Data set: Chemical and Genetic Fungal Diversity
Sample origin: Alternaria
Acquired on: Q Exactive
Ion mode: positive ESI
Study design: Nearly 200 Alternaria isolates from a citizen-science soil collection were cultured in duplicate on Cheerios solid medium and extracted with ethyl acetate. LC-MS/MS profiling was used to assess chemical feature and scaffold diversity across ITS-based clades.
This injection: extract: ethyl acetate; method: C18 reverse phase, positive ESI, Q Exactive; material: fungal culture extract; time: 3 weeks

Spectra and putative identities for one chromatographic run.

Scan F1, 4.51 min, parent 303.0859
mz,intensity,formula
303.0857,100,C16H15O6+ (precursor)
286.0787,5,
285.0752,56,C16H13O5+ (loss of H2O)
284.0632,3,
273.0754,8,C15H13O5+ (loss of CH2O)
267.0647,2,
259.0960,3,C15H15O4+ (loss of CO2)
257.0804,12,C15H13O4+ (loss of CH2O2)
241.0857,3,C15H13O3+ (loss of CH2O3)
239.0699,2,
229.0856,18,C14H13O3+ (loss of C2H2O3)
213.0906,3,C14H13O2+ (loss of C2H2O4)
113.0596,5,C6H9O2+
ID: Ion formula C16H15O6+; adduct and structure open.

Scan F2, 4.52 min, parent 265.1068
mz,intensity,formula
265.1066,65,C14H17O5+ (precursor)
247.1681,4,
247.0960,32,C14H15O4+ (loss of H2O)
219.1011,9,C13H15O3+ (loss of CH2O2)
204.1100,4,
203.1064,63,C13H15O2+ (loss of CH2O3)
191.1064,8,C12H15O2+ (loss of C2H2O3)
188.0829,5,
180.0735,5,
179.0700,100,C10H11O3+ (loss of C4H6O2)
177.0906,5,C11H13O2+ (loss of C3H4O3)
168.0779,19,C9H12O3+•
159.0801,6,C11H11O+
149.0960,3,
139.0388,71,C7H7O3+
135.0439,7,C8H7O2+
131.0856,5,C10H11+
109.1011,4,
95.0854,4,C7H11+
83.0490,20,C5H7O+
81.0698,3,
69.0699,5,C5H9+
ID: Ion formula C14H17O5+; adduct and structure open.

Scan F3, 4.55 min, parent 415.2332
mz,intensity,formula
415.2334,23,C22H31N4O4+ (precursor)
358.2119,10,C20H28N3O3+ (loss of C2H3NO)
330.1805,13,C18H24N3O3+ (loss of C4H7NO)
313.1735,7,
312.1700,59,C18H22N3O2+
302.1496,14,C16H20N3O3+
284.1754,4,C17H22N3O+
256.1804,23,C16H22N3+
238.1546,11,C12H20N3O2+
217.0969,16,C12H13N2O2+
210.1599,4,C11H20N3O+
199.1439,16,C10H19N2O2+
189.1020,14,C11H13N2O+
188.0703,5,C11H10NO2+
171.1489,24,C9H19N2O+
132.0806,11,C9H10N+
115.0865,5,C5H11N2O+
86.0963,7,C5H12N+
58.0653,100,C3H8N+
ID: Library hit: Tentoxin; C22H30N4O4; [M+H]+; CC(C)CC1NC(=O)C(C)N(C)C(=O)CNC(=O)C(=Cc2ccccc2)N(C)C1=O. Isomers are not excluded.

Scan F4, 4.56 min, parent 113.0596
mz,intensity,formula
113.0595,100,C6H9O2+ (precursor)
96.0806,9,
96.0078,4,
95.0489,7,C6H7O+ (loss of H2O)
79.0541,4,
71.0491,3,C4H7O+ (loss of C2H2O)
70.0650,4,
70.0287,7,
69.0698,5,C5H9+ (loss of CO2)
69.0334,65,C4H5O+ (loss of C2H4O)
68.0494,4,
67.0542,7,C5H7+ (loss of CH2O2)
ID: Ion formula C6H9O2+; adduct and structure open.
Structure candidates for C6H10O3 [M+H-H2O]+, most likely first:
(Hydroxyethyl)methacrylate, C=C(C)C(=O)OCCO: 39%
other: 61%

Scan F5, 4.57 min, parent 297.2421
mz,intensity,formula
297.2427,17,C18H33O3+ (precursor)
280.2347,11,
279.2314,100,C18H31O2+ (loss of H2O)
261.2209,30,C18H29O+ (loss of 2 H2O)
243.2105,11,C18H27+ (loss of 3 H2O)
238.1799,11,
167.0158,17,
161.1322,9,C12H17+
147.1167,11,C11H15+
137.1323,9,C10H17+
135.1167,18,C10H15+
123.1167,20,C9H15+
121.1010,20,
109.1011,33,C8H13+
107.0854,13,C8H11+
97.1010,10,C7H13+
95.0854,52,C7H11+
93.0698,13,C7H9+
83.0854,10,C6H11+
81.0698,48,C6H9+
69.0699,15,C5H9+
67.0543,26,C5H7+
ID: Ion formula C18H33O3+; adduct and structure open.

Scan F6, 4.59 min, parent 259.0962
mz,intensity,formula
259.0954,100,C15H15O4+ (precursor)
244.0725,2,
242.0889,2,
241.0854,22,C15H13O3+ (loss of H2O)
241.0501,2,
231.1009,4,C14H15O3+ (loss of CO)
231.0656,2,C13H11O4+ (loss of C2H4)
228.0769,1,
227.0697,5,C14H11O3+ (loss of CH4O)
226.0616,1,
217.0852,2,C13H13O3+ (loss of C2H2O)
214.0944,2,
213.0905,31,C14H13O2+ (loss of CH2O2)
213.0551,2,C13H9O3+ (loss of C2H6O)
199.0750,5,C13H11O2+ (loss of C2H4O2)
198.0671,4,C13H10O2+•
181.0644,5,C13H9O+ (loss of C2H6O3)
177.0542,7,C10H9O3+ (loss of C5H6O)
175.0745,1,
137.0595,5,C8H9O2+
123.0437,2,C7H7O2+
109.0282,10,C6H5O2+
ID: Likely formula C15H14O4 ([M+H]+, ion C15H15O4+).

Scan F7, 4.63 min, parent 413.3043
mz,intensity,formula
413.3039,19,C27H41O3+ (precursor)
396.2967,5,
395.2935,25,C27H39O2+ (loss of H2O)
337.2519,6,
271.2052,21,C19H27O+
254.1980,12,
253.1946,100,C19H25+
215.1791,4,C16H23+
213.1634,3,C16H21+
197.1321,3,
171.1165,5,C13H15+
161.1322,4,C12H17+
159.1165,8,C12H15+
157.1009,9,C12H13+
147.1165,9,C11H15+
145.1009,5,C11H13+
133.1009,4,C10H13+
121.1010,5,
113.0595,4,
109.1010,6,C8H13+
107.0854,3,C8H11+
85.0647,5,
ID: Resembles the [M+H-H2O]+ spectrum of diosgenin (CC1CCC2(OC1)OC1CC3C4CC=C5CC(O)CCC5(C)C4CCC3(C)C1C2C, m/z 397.3101); the precursor differs by +O. Ion formula C27H41O3+. The link is tentative.

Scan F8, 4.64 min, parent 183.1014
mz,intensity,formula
183.1013,100,C10H15O3+ (precursor)
167.0701,3,C9H11O3+ (loss of CH4)
165.0907,10,C10H13O2+ (loss of H2O)
147.0802,2,C10H11O+ (loss of 2 H2O)
141.0544,2,C7H9O3+ (loss of C3H6)
139.0752,5,C8H11O2+ (loss of C2H4O)
137.0959,3,C9H13O+ (loss of CH2O2)
125.0596,5,C7H9O2+ (loss of C3H6O)
123.0802,4,C8H11O+ (loss of C2H4O2)
123.0438,13,C7H7O2+ (loss of C3H8O)
119.0854,3,C9H11+ (loss of CH2O2 + H2O)
113.9635,2,
111.0439,9,C6H7O2+ (loss of C4H8O)
109.1010,2,C8H13+ (loss of C2H2O3)
97.0647,2,C6H9O+ (loss of C4H6O2)
95.0854,3,C7H11+ (loss of C3H4O3)
95.0490,3,C6H7O+ (loss of C4H8O2)
93.0698,3,C7H9+ (loss of C3H6O3)
83.0490,2,C5H7O+
72.0807,2,
67.0543,3,C5H7+
55.0545,3,C4H7+
ID: Ion formula C10H15O3+; adduct and structure open.

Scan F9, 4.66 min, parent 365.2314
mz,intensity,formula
365.2318,26,C21H33O5+ (precursor)
347.2206,100,C21H31O4+ (loss of H2O)
329.2105,91,C21H29O3+ (loss of 2 H2O)
319.0594,19,
311.2000,32,C21H27O2+ (loss of 3 H2O)
221.1168,40,C13H17O3+
203.1065,17,C13H15O2+
200.0703,27,
193.0834,29,
189.1636,60,C14H21+
187.1481,19,C14H19+
184.0755,17,
147.1166,22,C11H15+
141.0544,32,C7H9O3+
133.1009,18,C10H13+
123.0439,37,C7H7O2+
121.1010,26,
119.0853,29,C9H11+
109.1011,35,C8H13+
107.0854,19,C8H11+
95.0854,20,C7H11+
95.0490,25,C6H7O+
ID: Ion formula C21H33O5+; adduct and structure open.

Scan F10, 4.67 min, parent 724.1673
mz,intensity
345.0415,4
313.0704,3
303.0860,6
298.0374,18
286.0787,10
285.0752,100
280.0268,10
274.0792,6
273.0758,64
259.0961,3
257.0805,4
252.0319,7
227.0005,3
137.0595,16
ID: Not annotated.

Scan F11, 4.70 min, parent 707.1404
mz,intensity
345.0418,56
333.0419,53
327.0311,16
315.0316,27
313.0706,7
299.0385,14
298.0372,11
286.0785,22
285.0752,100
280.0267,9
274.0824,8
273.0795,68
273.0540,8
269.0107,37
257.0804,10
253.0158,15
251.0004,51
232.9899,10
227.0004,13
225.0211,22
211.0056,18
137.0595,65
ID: No confident match or formula.

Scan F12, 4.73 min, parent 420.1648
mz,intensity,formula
402.1539,10,C21H24NO7+ (loss of H2O)
356.1485,4,C20H22NO5+ (loss of CH2O2 + H2O)
338.0320,4,
304.0890,11,
303.0858,100,C16H15O6+
286.0783,3,
285.0752,30,C16H13O5+
274.0786,5,
273.0754,51,C15H13O5+
260.0993,4,
259.0962,28,C15H15O4+
257.0805,8,C15H13O4+
241.0858,3,
231.1010,6,C14H15O3+
229.0856,14,C14H13O3+
213.0907,4,
139.0388,8,C7H7O3+
ID: Ion formula C21H26NO8+; adduct and structure open.

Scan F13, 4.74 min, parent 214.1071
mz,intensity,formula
214.1073,22,C10H16NO4+ (precursor)
196.0960,3,
173.1001,4,
172.0966,100,C8H14NO3+ (loss of C2H2O)
95.0854,4,C7H11+
86.0963,8,C5H12N+
85.0647,7,C5H9O+
81.0698,4,C6H9+
70.0651,3,
57.0701,11,C4H9+
ID: Ion formula C10H16NO4+; adduct and structure open.

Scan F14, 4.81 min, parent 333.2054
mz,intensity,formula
333.2034,11,C20H29O4+ (precursor)
315.0628,3,
314.2688,5,
293.0578,11,
288.0520,7,
285.0753,18,
279.2304,3,
270.0427,6,
269.0794,14,
181.0495,3,
168.1098,6,
167.1064,100,C10H15O2+
153.0545,5,C8H9O3+
151.0389,8,C8H7O3+
95.0854,4,C7H11+
84.9595,3,
81.0698,4,C6H9+
60.0446,8,
ID: Ion formula C20H29O4+; adduct and structure open.

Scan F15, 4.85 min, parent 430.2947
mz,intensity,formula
430.2982,16,C26H40NO4+ (precursor)
413.2966,18,
412.2839,77,C26H38NO3+ (loss of H2O)
394.2738,17,C26H36NO2+ (loss of 2 H2O)
358.2371,10,C22H32NO3+ (loss of C4H8O)
340.2262,12,C22H30NO2+ (loss of C4H10O2)
316.2268,7,C20H30NO2+
271.2053,35,
253.1948,18,
225.1635,7,C17H21+
214.1071,100,C10H16NO4+
196.0965,7,C10H14NO3+
182.1174,25,C10H16NO2+
170.1173,30,C9H16NO2+
163.1481,6,C12H19+
161.1322,11,C12H17+
157.1010,8,
147.1167,7,C11H15+
121.1010,8,
119.0853,6,C9H11+
109.1010,7,C8H13+
95.0854,7,C7H11+
ID: [M+H]+ of C26H39NO4; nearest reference CCC(C)c1c(O)c(C(=O)C2C3C(C)CC(C)CC3C=CC2C2(C)OC2C)c(O)n1C, or a close isomer.

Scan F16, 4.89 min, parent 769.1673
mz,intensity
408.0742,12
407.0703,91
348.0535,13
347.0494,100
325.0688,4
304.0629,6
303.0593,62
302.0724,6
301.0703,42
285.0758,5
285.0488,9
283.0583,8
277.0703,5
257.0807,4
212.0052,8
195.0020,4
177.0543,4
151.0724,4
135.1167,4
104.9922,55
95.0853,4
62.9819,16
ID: Unknown.

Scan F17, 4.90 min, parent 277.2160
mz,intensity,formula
277.2158,100,C18H29O2+ (precursor)
259.2053,16,C18H27O+ (loss of H2O)
259.0960,20,
259.0599,20,
241.1946,13,C18H25+ (loss of 2 H2O)
231.0652,16,
149.1322,21,C11H17+
149.0958,12,C10H13O+
147.1166,16,C11H15+
135.1167,29,C10H15+
133.1010,15,C10H13+
121.1010,32,
119.0854,18,C9H11+
109.1011,38,C8H13+
107.0854,27,C8H11+
105.0698,14,C8H9+
95.0854,38,C7H11+
93.0698,32,C7H9+
81.0698,28,C6H9+
79.0541,14,C6H7+
69.0699,13,C5H9+
67.0543,26,C5H7+
ID: Ion formula C18H29O2+; adduct and structure open. Class: Fatty Acyls.

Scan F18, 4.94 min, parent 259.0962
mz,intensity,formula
259.0959,100,C15H15O4+ (precursor)
244.0725,2,
242.0887,2,
241.0853,19,C15H13O3+ (loss of H2O)
231.1010,4,C14H15O3+ (loss of CO)
228.0765,1,
227.0697,5,C14H11O3+ (loss of CH4O)
226.0616,1,
217.0855,2,C13H13O3+ (loss of C2H2O)
214.0940,2,
213.0906,24,C14H13O2+ (loss of CH2O2)
203.1065,1,C13H15O2+ (loss of C2O2)
199.0750,4,C13H11O2+ (loss of C2H4O2)
198.0671,3,C13H10O2+•
181.0644,3,C13H9O+ (loss of C2H6O3)
177.0542,10,C10H9O3+ (loss of C5H6O)
171.0801,1,C12H11O+ (loss of C3H4O3)
137.0595,5,C8H9O2+
123.0437,2,C7H7O2+
121.0644,1,
111.0437,1,C6H7O2+
109.0282,15,C6H5O2+
ID: Ion formula C15H15O4+; adduct and structure open.

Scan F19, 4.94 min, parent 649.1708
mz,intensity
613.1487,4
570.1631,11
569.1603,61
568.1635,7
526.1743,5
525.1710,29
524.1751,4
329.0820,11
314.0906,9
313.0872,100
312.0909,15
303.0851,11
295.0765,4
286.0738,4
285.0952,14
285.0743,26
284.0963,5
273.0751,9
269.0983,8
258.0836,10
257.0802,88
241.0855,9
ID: Not annotated.

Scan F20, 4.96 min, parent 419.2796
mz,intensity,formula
419.2760,42,C25H39O5+ (precursor)
401.2684,100,C25H37O4+ (loss of H2O)
383.2573,93,C25H35O3+ (loss of 2 H2O)
365.2464,34,C25H33O2+ (loss of 3 H2O)
295.0594,34,
177.0905,32,C11H13O2+
161.1321,28,C12H17+
159.1165,32,C12H15+
147.1166,30,C11H15+
135.1167,29,C10H15+
133.1009,36,C10H13+
123.1166,44,C9H15+
121.1009,54,
119.0853,34,C9H11+
111.0802,29,C7H11O+
109.1010,50,C8H13+
107.0853,56,C8H11+
105.0697,28,C8H9+
95.0853,86,C7H11+
93.0697,66,C7H9+
81.0697,71,C6H9+
69.0698,27,C5H9+
ID: Likely formula C25H38O5 ([M+H]+, ion C25H39O5+).

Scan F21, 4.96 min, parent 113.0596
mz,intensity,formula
113.0594,100,C6H9O2+ (precursor)
96.0806,9,
96.0078,4,
95.0489,2,
79.0541,4,
71.0491,2,
70.0651,4,
70.0286,6,
69.0698,4,C5H9+ (loss of CO2)
69.0334,63,C4H5O+ (loss of C2H4O)
68.0494,3,
67.0542,4,C5H7+ (loss of CH2O2)
ID: Ion formula C6H9O2+; adduct and structure open.
Structure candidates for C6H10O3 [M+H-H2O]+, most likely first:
(Hydroxyethyl)methacrylate, C=C(C)C(=O)OCCO: 39%
other: 61%

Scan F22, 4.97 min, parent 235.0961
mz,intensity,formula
235.0959,100,C13H15O4+ (precursor)
217.1576,11,
217.0854,96,C13H13O3+ (loss of H2O)
193.0493,23,C10H9O4+ (loss of C3H6)
191.0699,37,C11H11O3+ (loss of C2H4O)
189.1267,9,
189.0906,34,C12H13O2+ (loss of CH2O2)
185.0595,16,C12H9O2+ (loss of CH6O2)
179.0700,14,C10H11O3+ (loss of C3H4O)
175.1112,11,
175.0750,31,C11H11O2+ (loss of C2H4O2)
174.0672,10,C11H10O2+•
161.0957,21,C11H13O+ (loss of C2H2O3)
159.1163,9,
147.1165,9,C11H15+ (loss of C2O4)
133.1009,9,C10H13+
119.0853,11,C9H11+
107.0854,8,C8H11+
105.0697,9,C8H9+
95.0853,9,C7H11+
93.0697,8,C7H9+
81.0697,8,C6H9+
ID: Ion formula C13H15O4+; adduct and structure open.

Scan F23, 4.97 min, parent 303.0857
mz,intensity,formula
303.0856,100,C16H15O6+ (precursor)
286.0786,6,
285.0752,56,C16H13O5+ (loss of H2O)
284.0629,3,
273.0753,2,
259.0960,4,C15H15O4+ (loss of CO2)
257.0804,10,C15H13O4+ (loss of CH2O2)
241.0858,3,C15H13O3+ (loss of CH2O3)
239.0698,2,
230.0890,2,
229.0855,17,C14H13O3+ (loss of C2H2O3)
213.0904,3,C14H13O2+ (loss of C2H2O4)
113.0595,2,C6H9O2+
ID: Ion formula C16H15O6+; adduct and structure open. May be an in-source fragment.

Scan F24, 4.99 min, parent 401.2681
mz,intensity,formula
401.2702,88,C25H37O4+ (precursor)
383.2575,37,C25H35O3+ (loss of H2O)
371.2573,100,C24H35O3+ (loss of CH2O)
355.2624,52,C24H35O2+ (loss of CH2O2)
325.2519,47,C23H33O+ (loss of C2H4O3)
267.2105,46,C20H27+
169.0858,67,C9H13O3+
161.1323,24,C12H17+
159.1167,26,C12H15+
153.0908,36,C9H13O2+
149.1323,35,C11H17+
147.1166,24,C11H15+
145.1010,28,C11H13+
135.1166,29,C10H15+
133.1011,28,C10H13+
121.1010,37,
119.0854,31,C9H11+
109.1011,44,C8H13+
107.0854,46,C8H11+
95.0854,71,C7H11+
93.0698,36,C7H9+
81.0698,54,C6H9+
ID: Ion formula C25H37O4+; adduct and structure open.

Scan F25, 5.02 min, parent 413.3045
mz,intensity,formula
413.3049,20,C27H41O3+ (precursor)
395.2939,20,C27H39O2+ (loss of H2O)
272.2086,7,
271.2052,57,C19H27O+
254.1980,14,
253.1947,100,C19H25+
214.1070,15,
209.0587,10,
182.1172,9,
171.1164,8,C13H15+
159.1166,12,C12H15+
157.1010,17,C12H13+
147.1165,12,C11H15+
145.1008,7,C11H13+
144.0653,8,
133.1010,7,C10H13+
121.1010,14,
109.1010,11,C8H13+
107.0854,8,C8H11+
95.0854,8,C7H11+
85.0638,20,C5H9O+
81.0689,14,C6H9+
ID: Ion formula C27H41O3+; adduct and structure open.
